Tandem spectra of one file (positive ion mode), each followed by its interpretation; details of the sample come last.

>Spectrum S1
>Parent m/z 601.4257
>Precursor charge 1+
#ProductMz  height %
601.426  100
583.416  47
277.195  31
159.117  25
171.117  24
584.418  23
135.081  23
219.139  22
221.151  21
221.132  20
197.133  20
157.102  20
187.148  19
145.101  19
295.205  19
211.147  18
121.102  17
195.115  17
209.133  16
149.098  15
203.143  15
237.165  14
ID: The ion is C40H57O4+. RT = 7.2 min.
Fragment ions: 121.102 C9H13+; 135.081 C9H11O+; 145.101 C11H13+; 157.102 C12H13+; 159.117 C12H15+; 171.117 C13H15+; 187.148 C14H19+; 197.133 C15H17+; 203.143 C14H19O+; 209.133 C16H17+; 219.139 C14H19O2+; 221.132 C17H17+; 237.165 C18H21+; 277.195 C21H25+; 583.416 C40H55O3+ (H2O lost); 601.426 C40H57O4+ precursor

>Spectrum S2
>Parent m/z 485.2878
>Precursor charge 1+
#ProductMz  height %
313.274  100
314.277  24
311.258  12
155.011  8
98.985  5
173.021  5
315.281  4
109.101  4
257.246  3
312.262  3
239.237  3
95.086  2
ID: Lipid LPG 16:0 (C22H45O9P, [M+H]+), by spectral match. RT = 7.3 min.
Fragment ions: 109.101 C8H13+; 155.011 C3H8O5P+; 173.021 C3H10O6P+; 239.237 C16H31O+; 313.274 C19H37O3+

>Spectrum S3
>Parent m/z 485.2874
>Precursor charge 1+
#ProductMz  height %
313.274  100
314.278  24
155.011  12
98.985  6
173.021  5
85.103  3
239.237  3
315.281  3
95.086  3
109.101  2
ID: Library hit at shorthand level: LPG 16:0 | C22H45O9P | [M+H]+. RT = 7.3 min.
Fragment ions: 109.101 C8H13+; 155.011 C3H8O5P+; 173.021 C3H10O6P+; 239.237 C16H31O+; 313.274 C19H37O3+

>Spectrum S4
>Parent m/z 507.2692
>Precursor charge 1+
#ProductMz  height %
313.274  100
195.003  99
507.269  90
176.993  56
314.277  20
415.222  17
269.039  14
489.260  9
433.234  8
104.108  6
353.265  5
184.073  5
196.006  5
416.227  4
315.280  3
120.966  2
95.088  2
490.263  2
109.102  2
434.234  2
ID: [M+Na]+ of LPG 16:0, C22H45O9P. RT = 7.4 min.
Fragment ions: 176.993 C3H7NaO5P+; 195.003 C3H9NaO6P+; 313.274 C19H37O3+; 415.222 C19H37NaO6P+ (C3H8O3 lost); 433.234 C19H39NaO7P+ (C3H6O2 lost); 489.260 C22H43NaO8P+ (H2O lost); 507.269 C22H45NaO9P+ precursor

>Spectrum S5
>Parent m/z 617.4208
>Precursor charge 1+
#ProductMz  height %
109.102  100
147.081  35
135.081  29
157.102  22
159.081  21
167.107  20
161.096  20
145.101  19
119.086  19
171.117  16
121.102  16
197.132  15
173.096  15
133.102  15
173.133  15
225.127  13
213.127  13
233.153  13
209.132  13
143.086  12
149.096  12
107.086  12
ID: Likely formula C40H56O5 ([M+H]+, ion C40H57O5+). Likely class: Prenol lipids. RT = 7.4 min.
Chance of each structure for C40H56O5 [M+H]+: Fucoxanthinol, CC(C=C=C1C(C)(C)CC(O)CC1(C)O)=CC=CC(C)=CC=CC=C(C)C=CC=C(C)C(=O)CC12OC1(C)CC(O)CC2(C)C: 0.44; Allenicmytiloxanthin, CC(C=C=C1C(C)(C)CC(O)CC1(C)O)=CC=CC(C)=CC=CC=C(C)C=CC=C(C)C(O)=CC(=O)C1(C)CC(O)CC1(C)C: 0.05; CC(C=CC=C(C)C=CC12OC1(C)CC(O)CC2(C)C)=CC=CC=C(C)C=CC=C(C=C=C1C(C)(C)CC(O)CC1(C)O)CO: 0.05; not listed: 0.46
Fragment ions: 107.086 C8H11+; 109.102 C8H13+; 119.086 C9H11+; 121.102 C9H13+; 133.102 C10H13+; 135.081 C9H11O+; 143.086 C11H11+; 145.101 C11H13+; 147.081 C10H11O+; 149.096 C10H13O+; 157.102 C12H13+; 159.081 C11H11O+; 161.096 C11H13O+; 167.107 C10H15O2+; 171.117 C13H15+; 173.096 C12H13O+; 173.133 C13H17+; 197.132 C15H17+; 209.132 C16H17+; 213.127 C15H17O+; 225.127 C16H17O+

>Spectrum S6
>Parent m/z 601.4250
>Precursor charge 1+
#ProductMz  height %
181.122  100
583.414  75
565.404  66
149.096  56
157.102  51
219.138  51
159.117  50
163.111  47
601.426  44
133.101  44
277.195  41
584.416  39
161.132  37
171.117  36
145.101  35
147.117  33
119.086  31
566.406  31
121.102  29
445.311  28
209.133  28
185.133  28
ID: The ion is C40H57O4+. RT = 7.8 min.
Fragment ions: 119.086 C9H11+; 121.102 C9H13+; 133.101 C10H13+; 145.101 C11H13+; 147.117 C11H15+; 149.096 C10H13O+; 157.102 C12H13+; 159.117 C12H15+; 161.132 C12H17+; 163.111 C11H15O+; 171.117 C13H15+; 181.122 C11H17O2+; 185.133 C14H17+; 209.133 C16H17+; 219.138 C14H19O2+; 277.195 C21H25+; 445.311 C31H41O2+; 565.404 C40H53O2+ (2 H2O lost); 583.414 C40H55O3+ (H2O lost); 601.426 C40H57O4+ precursor

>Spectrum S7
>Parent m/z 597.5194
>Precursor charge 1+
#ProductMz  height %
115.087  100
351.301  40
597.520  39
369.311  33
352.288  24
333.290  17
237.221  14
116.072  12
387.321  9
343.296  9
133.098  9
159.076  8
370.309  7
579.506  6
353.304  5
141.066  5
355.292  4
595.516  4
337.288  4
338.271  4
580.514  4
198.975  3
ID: Likely formula C35H68N2O5 ([M+H]+, ion C35H69N2O5+). RT = 8.1 min.
Chance of each structure for C35H68N2O5 [M+H]+: CCCCCCCCCCCCCC(=O)OC(CCCCCCCCCCCCC)CC(=O)NC(CCCN)C(=O)O (in silico): 0.16; not listed: 0.84
Fragment ions: 115.087 C5H11N2O+; 116.072 C5H10NO2+; 133.098 C5H13N2O2+; 141.066 C6H9N2O2+; 343.296 C19H39N2O3+; 351.301 C21H39N2O2+; 369.311 C21H41N2O3+

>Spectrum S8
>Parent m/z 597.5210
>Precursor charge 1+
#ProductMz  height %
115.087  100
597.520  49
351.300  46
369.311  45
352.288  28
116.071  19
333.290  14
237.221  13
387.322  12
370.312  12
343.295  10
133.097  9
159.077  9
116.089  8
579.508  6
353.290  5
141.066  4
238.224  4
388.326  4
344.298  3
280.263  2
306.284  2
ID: Likely formula C35H68N2O5 ([M+H]+, ion C35H69N2O5+). Likely class: Carboxylic acids and derivatives. RT = 8.1 min.
Chance of each structure for C35H68N2O5 [M+H]+: CCCCCCCCCCCCCC(=O)OC(CCCCCCCCCCCCC)CC(=O)NC(CCCN)C(=O)O (in silico): 0.16; not listed: 0.84
Fragment ions: 115.087 C5H11N2O+; 116.071 C5H10NO2+; 133.097 C5H13N2O2+; 141.066 C6H9N2O2+; 159.077 C6H11N2O3+; 237.221 C16H29O+; 343.295 C19H39N2O3+; 351.300 C21H39N2O2+; 387.322 C21H43N2O4+; 597.520 C35H69N2O5+ precursor

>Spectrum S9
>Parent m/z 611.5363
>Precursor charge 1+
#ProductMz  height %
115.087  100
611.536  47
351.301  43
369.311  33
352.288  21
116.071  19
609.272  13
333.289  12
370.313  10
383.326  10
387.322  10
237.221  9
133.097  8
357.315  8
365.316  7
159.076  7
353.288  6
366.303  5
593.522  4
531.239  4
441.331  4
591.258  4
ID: Likely formula C36H70N2O5 ([M+H]+, ion C36H71N2O5+). Likely class: Carboxylic acids and derivatives. RT = 8.3 min.
Chance of each structure for C36H70N2O5 [M+H]+: CCCCCCCCCCCCCC(CC(=O)NC(CCCN)C(=O)O)OC(=O)CCCCCCCCCCCC(C)C (in silico): 0.08; CCCCCCCCCCCCCCC(=O)OC(CCCCCCCCCCCCC)CC(=O)NC(CCCN)C(=O)O (in silico): 0.03; CC(C)CCCCCCCCCCCC(=O)OC(CCCCCCCCCCC(C)C)CC(=O)NC(CCCN)C(=O)O (in silico): 0.03; not listed: 0.86
Fragment ions: 115.087 C5H11N2O+; 116.071 C5H10NO2+; 133.097 C5H13N2O2+; 159.076 C6H11N2O3+; 351.301 C21H39N2O2+; 365.316 C22H41N2O2+; 369.311 C21H41N2O3+; 387.322 C21H43N2O4+; 611.536 C36H71N2O5+ precursor

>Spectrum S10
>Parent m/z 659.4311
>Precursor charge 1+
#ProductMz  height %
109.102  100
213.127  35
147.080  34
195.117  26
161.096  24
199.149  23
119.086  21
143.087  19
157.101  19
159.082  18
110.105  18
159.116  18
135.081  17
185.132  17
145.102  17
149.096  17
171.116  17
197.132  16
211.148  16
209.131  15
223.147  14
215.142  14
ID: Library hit: Fucoxanthin; C42H58O6; [M+H]+; C1C(O)CC2(C)OC2(CC(=O)C(C)=CC=CC(C)=CC=CC=C(C)C=CC=C(C)C=C=C2C(C)(C)CC(OC(C)=O)CC2(C)O)C1(C)C. RT = 8.4 min.
Fragment ions: 109.102 C8H13+; 119.086 C9H11+; 135.081 C9H11O+; 145.102 C11H13+; 147.080 C10H11O+; 149.096 C10H13O+; 157.101 C12H13+; 159.082 C11H11O+; 161.096 C11H13O+; 185.132 C14H17+; 195.117 C15H15+; 199.149 C15H19+; 211.148 C16H19+

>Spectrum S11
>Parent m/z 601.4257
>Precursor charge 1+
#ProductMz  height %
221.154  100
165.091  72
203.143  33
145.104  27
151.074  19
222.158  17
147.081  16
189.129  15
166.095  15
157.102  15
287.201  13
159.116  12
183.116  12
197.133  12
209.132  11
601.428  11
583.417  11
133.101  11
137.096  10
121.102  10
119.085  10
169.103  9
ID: The ion is C40H57O4+. RT = 8.9 min.
Fragment ions: 119.085 C9H11+; 121.102 C9H13+; 133.101 C10H13+; 137.096 C9H13O+; 147.081 C10H11O+; 157.102 C12H13+; 165.091 C10H13O2+; 169.103 C13H13+; 189.129 C13H17O+; 197.133 C15H17+; 203.143 C14H19O+; 209.132 C16H17+; 221.154 C14H21O2+; 287.201 C19H27O2+; 583.417 C40H55O3+ (H2O lost); 601.428 C40H57O4+ precursor

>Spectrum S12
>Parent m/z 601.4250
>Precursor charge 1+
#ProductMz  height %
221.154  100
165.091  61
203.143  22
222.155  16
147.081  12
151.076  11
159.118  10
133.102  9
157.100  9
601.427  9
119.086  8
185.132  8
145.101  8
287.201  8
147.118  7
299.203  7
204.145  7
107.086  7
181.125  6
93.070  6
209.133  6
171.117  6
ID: The ion is C40H57O4+. Likely class: Prenol lipids. RT = 8.9 min.
Fragment ions: 93.070 C7H9+; 107.086 C8H11+; 119.086 C9H11+; 133.102 C10H13+; 145.101 C11H13+; 147.081 C10H11O+; 151.076 C9H11O2+; 159.118 C12H15+; 165.091 C10H13O2+; 171.117 C13H15+; 185.132 C14H17+; 203.143 C14H19O+; 209.133 C16H17+; 221.154 C14H21O2+; 287.201 C19H27O2+; 601.427 C40H57O4+ precursor

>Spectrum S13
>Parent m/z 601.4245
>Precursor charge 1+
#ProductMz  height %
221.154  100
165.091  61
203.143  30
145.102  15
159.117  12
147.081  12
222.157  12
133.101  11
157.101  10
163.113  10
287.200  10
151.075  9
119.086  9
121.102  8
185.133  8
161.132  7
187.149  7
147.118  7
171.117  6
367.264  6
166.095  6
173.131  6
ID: The ion is C40H57O4+. RT = 8.9 min.
Fragment ions: 119.086 C9H11+; 121.102 C9H13+; 133.101 C10H13+; 145.102 C11H13+; 147.081 C10H11O+; 147.118 C11H15+; 151.075 C9H11O2+; 157.101 C12H13+; 159.117 C12H15+; 161.132 C12H17+; 163.113 C11H15O+; 165.091 C10H13O2+; 171.117 C13H15+; 185.133 C14H17+; 187.149 C14H19+; 203.143 C14H19O+; 221.154 C14H21O2+; 367.264 C25H35O2+

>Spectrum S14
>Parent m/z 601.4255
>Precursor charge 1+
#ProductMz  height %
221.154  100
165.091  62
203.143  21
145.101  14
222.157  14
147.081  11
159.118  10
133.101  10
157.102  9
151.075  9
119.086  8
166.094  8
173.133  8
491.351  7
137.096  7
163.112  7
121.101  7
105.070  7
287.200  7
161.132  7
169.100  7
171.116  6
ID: The ion is C40H57O4+. Likely class: Prenol lipids. RT = 8.9 min.
Fragment ions: 105.070 C8H9+; 119.086 C9H11+; 121.101 C9H13+; 133.101 C10H13+; 137.096 C9H13O+; 145.101 C11H13+; 147.081 C10H11O+; 151.075 C9H11O2+; 157.102 C12H13+; 159.118 C12H15+; 161.132 C12H17+; 163.112 C11H15O+; 165.091 C10H13O2+; 171.116 C13H15+; 173.133 C13H17+; 203.143 C14H19O+; 221.154 C14H21O2+

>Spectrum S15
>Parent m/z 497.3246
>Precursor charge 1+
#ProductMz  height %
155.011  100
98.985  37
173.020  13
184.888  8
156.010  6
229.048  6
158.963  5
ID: [M+H]+ of LPG O-18:1, C24H49O8P. RT = 9.0 min.
Fragment ions: 98.985 H4O4P+; 155.011 C3H8O5P+; 229.048 C6H14O7P+

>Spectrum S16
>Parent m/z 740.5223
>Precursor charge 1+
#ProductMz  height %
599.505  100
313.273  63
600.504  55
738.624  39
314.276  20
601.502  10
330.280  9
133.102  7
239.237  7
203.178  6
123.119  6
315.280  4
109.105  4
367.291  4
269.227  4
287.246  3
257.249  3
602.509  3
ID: phosphatidylethanolamine; PE 36:4; C41H74NO8P; [M+H]+. RT = 9.1 min.
Fragment ions: 133.102 C10H13+; 239.237 C16H31O+; 330.280 C22H36NO+; 599.505 C39H67O4+

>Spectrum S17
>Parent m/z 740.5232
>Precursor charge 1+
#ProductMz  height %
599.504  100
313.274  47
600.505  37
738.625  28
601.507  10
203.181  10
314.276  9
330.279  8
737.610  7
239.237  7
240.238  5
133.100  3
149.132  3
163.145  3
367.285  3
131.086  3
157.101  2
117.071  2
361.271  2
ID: Fragments are those of a phosphatidylethanolamine. Mass fits PE 36:4, C41H74NO8P, as [M+H]+. Only the total of carbons and double bonds is known. RT = 9.2 min.
Fragment ions: 239.237 C16H31O+; 313.274 C19H37O3+; 599.504 C39H67O4+

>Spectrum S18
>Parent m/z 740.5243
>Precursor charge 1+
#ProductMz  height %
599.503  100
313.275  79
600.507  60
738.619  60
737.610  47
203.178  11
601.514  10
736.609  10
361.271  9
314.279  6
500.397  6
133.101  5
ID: phosphatidylethanolamine; PE 36:4; C41H74NO8P; [M+H]+. RT = 9.3 min.
Fragment ions: 133.101 C10H13+; 313.275 C19H37O3+; 599.503 C39H67O4+

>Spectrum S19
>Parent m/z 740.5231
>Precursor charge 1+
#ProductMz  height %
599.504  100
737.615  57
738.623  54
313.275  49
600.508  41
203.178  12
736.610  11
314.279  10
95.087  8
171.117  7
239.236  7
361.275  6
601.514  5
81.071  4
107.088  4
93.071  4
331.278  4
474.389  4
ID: Lipid: PE 36:4 (C41H74NO8P, [M+H]+). Only the total of carbons and double bonds is known. RT = 9.4 min.
Fragment ions: 81.071 C6H9+; 95.087 C7H11+; 171.117 C13H15+; 313.275 C19H37O3+; 361.275 C23H37O3+; 599.504 C39H67O4+

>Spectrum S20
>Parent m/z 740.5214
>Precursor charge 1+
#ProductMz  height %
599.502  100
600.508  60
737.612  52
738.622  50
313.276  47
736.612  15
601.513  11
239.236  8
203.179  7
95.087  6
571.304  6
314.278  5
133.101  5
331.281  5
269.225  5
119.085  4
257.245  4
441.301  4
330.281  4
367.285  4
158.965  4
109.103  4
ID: Level 3: PE 36:4 | C41H74NO8P | [M+H]+. RT = 9.5 min.
Fragment ions: 133.101 C10H13+

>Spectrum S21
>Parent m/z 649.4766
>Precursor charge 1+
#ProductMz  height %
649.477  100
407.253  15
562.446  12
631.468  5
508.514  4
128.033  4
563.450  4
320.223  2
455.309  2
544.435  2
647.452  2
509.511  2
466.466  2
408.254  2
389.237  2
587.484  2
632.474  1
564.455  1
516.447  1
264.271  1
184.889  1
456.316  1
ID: Likely formula C35H66N2O7 ([M+Na]+, ion C35H66N2NaO7+). RT = 9.8 min.
Chance of each structure for C35H66N2O7 [M+Na]+: CCCCCCCCCCCCCCC(=O)OC(CCCCCCC)CCCCCCC(=O)NCC(=O)NC(CO)C(=O)O: 0.11; CC(C)CCCCCCCCCCCC(=O)OC(CCCCCCCCCC(C)C)CC(=O)NCC(=O)NC(CO)C(=O)O (in silico): 0.10; NAGlySer 14:0/16:0, CCCCCCCCCCCCCC(=O)OC(CCCCCCCC)CCCCCCC(=O)NCC(=O)NC(CO)C(=O)O: 0.05; not listed: 0.74
Fragment ions: 128.033 C3H7NNaO3+; 320.223 C19H30NO3+; 407.253 C20H36N2NaO5+; 455.309 C22H44N2NaO6+; 544.435 C32H59NNaO4+; 562.446 C32H61NNaO5+ (C3H5NO2 lost); 631.468 C35H64N2NaO6+ (H2O lost); 649.477 C35H66N2NaO7+ precursor

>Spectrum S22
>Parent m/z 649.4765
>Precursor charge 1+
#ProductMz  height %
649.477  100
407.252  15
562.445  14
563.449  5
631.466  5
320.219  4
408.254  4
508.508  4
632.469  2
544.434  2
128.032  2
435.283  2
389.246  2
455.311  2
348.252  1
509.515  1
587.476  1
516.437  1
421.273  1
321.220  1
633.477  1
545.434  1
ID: Likely formula C35H66N2O7 ([M+Na]+, ion C35H66N2NaO7+). RT = 9.8 min.
Chance of each structure for C35H66N2O7 [M+Na]+: CCCCCCCCCCCCCCC(=O)OC(CCCCCCC)CCCCCCC(=O)NCC(=O)NC(CO)C(=O)O: 0.09; CC(C)CCCCCCCCCCCC(=O)OC(CCCCCCCCCC(C)C)CC(=O)NCC(=O)NC(CO)C(=O)O (in silico): 0.07; NAGlySer 14:0/16:0, CCCCCCCCCCCCCC(=O)OC(CCCCCCCC)CCCCCCC(=O)NCC(=O)NC(CO)C(=O)O: 0.07; CC(C)CCCCCCCCCCC(=O)OC(CCCCCCCCCCC(C)C)CC(=O)NCC(=O)NC(CO)C(=O)O (in silico): 0.05; not listed: 0.72
Fragment ions: 128.032 C3H7NNaO3+; 348.252 C19H35NNaO3+; 407.252 C20H36N2NaO5+; 435.283 C22H40N2NaO5+; 455.311 C22H44N2NaO6+; 544.434 C32H59NNaO4+; 545.434 C33H57N2O4+; 562.445 C32H61NNaO5+ (C3H5NO2 lost); 587.476 C34H64N2NaO4+ (CH2O3 lost); 631.466 C35H64N2NaO6+ (H2O lost); 649.477 C35H66N2NaO7+ precursor

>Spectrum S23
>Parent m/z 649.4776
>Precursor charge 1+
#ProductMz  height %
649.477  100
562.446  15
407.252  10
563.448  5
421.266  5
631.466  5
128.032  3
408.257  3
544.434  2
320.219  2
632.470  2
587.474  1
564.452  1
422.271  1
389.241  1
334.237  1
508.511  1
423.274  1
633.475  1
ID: Likely formula C35H66N2O7 ([M+Na]+, ion C35H66N2NaO7+). RT = 9.9 min.
Chance of each structure for C35H66N2O7 [M+Na]+: CCCCCCCCCCCCCCC(=O)OC(CCCCCCC)CCCCCCC(=O)NCC(=O)NC(CO)C(=O)O: 0.09; CC(C)CCCCCCCCCCCC(=O)OC(CCCCCCCCCC(C)C)CC(=O)NCC(=O)NC(CO)C(=O)O (in silico): 0.07; NAGlySer 14:0/16:0, CCCCCCCCCCCCCC(=O)OC(CCCCCCCC)CCCCCCC(=O)NCC(=O)NC(CO)C(=O)O: 0.07; CC(C)CCCCCCCCCCC(=O)OC(CCCCCCCCCCC(C)C)CC(=O)NCC(=O)NC(CO)C(=O)O (in silico): 0.05; not listed: 0.72
Fragment ions: 128.032 C3H7NNaO3+; 334.237 C18H33NNaO3+; 389.241 C20H34N2NaO4+; 407.252 C20H36N2NaO5+; 508.511 C33H66NO2+; 544.434 C32H59NNaO4+; 562.446 C32H61NNaO5+ (C3H5NO2 lost); 631.466 C35H64N2NaO6+ (H2O lost); 649.477 C35H66N2NaO7+ precursor

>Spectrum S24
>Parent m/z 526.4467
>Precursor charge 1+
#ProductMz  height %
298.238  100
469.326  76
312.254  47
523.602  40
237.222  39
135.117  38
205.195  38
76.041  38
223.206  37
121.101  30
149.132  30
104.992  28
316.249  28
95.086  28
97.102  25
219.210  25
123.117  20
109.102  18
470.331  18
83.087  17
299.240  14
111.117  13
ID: Likely formula C31H59NO5 ([M+H]+, ion C31H60NO5+). Likely class: Carboxylic acids and derivatives. RT = 10.1 min.
Chance of each structure for C31H59NO5 [M+H]+: 2-(8-tetradecanoyloxypentadecanoylamino)acetic acid, CCCCCCCCCCCCCC(=O)OC(CCCCCCC)CCCCCCC(=O)NCC(=O)O: 0.11; CC(C)CCCCCCCCCCC(CC(=O)NCC(=O)O)OC(=O)CCCCCCCCCC(C)C (in silico): 0.04; 2-(8-tridecanoyloxyhexadecanoylamino)acetic acid, CCCCCCCCCCCCC(=O)OC(CCCCCCCC)CCCCCCC(=O)NCC(=O)O: 0.04; CCCCCCCCCCCCCC(CC(=O)NCC(=O)O)OC(=O)CCCCCCCCCCCC (in silico): 0.03; CC(C)CCCCCCCCCCC(=O)OC(CCCCCCCCCC(C)C)CC(=O)NCC(=O)O (in silico): 0.03; not listed: 0.75
Fragment ions: 95.086 C7H11+; 97.102 C7H13+; 109.102 C8H13+; 111.117 C8H15+; 121.101 C9H13+; 123.117 C9H15+; 135.117 C10H15+; 149.132 C11H17+; 205.195 C15H25+; 223.206 C15H27O+; 237.222 C16H29O+; 298.238 C17H32NO3+; 312.254 C18H34NO3+; 316.249 C17H34NO4+

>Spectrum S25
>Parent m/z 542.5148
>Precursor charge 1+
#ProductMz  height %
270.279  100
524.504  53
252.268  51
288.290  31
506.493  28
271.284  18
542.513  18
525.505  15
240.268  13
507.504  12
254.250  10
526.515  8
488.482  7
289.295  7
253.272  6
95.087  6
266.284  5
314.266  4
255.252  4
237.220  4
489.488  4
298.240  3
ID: Likely formula C33H67NO4 ([M+H]+, ion C33H68NO4+). Likely class: Sphingolipids. RT = 10.2 min.
Fragment ions: 95.087 C7H11+; 240.268 C16H34N+; 266.284 C18H36N+; 270.279 C17H36NO+; 288.290 C17H38NO2+; 488.482 C33H62NO+ (3 H2O lost); 506.493 C33H64NO2+ (2 H2O lost); 524.504 C33H66NO3+ (H2O lost); 542.513 C33H68NO4+ precursor

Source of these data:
Organism: Kyphosus hawaiiensis
Mass spectrometer: maXis
Study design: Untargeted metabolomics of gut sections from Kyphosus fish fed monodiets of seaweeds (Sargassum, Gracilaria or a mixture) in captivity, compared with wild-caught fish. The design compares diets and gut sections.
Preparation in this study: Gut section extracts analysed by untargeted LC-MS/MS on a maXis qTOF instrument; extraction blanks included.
This injection: treatment: Sargassum diet; setting: farmed; material: hindgut
Data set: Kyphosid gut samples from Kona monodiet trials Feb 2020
Keywords: fish, seaweed, digestion, metabolomics
Accession: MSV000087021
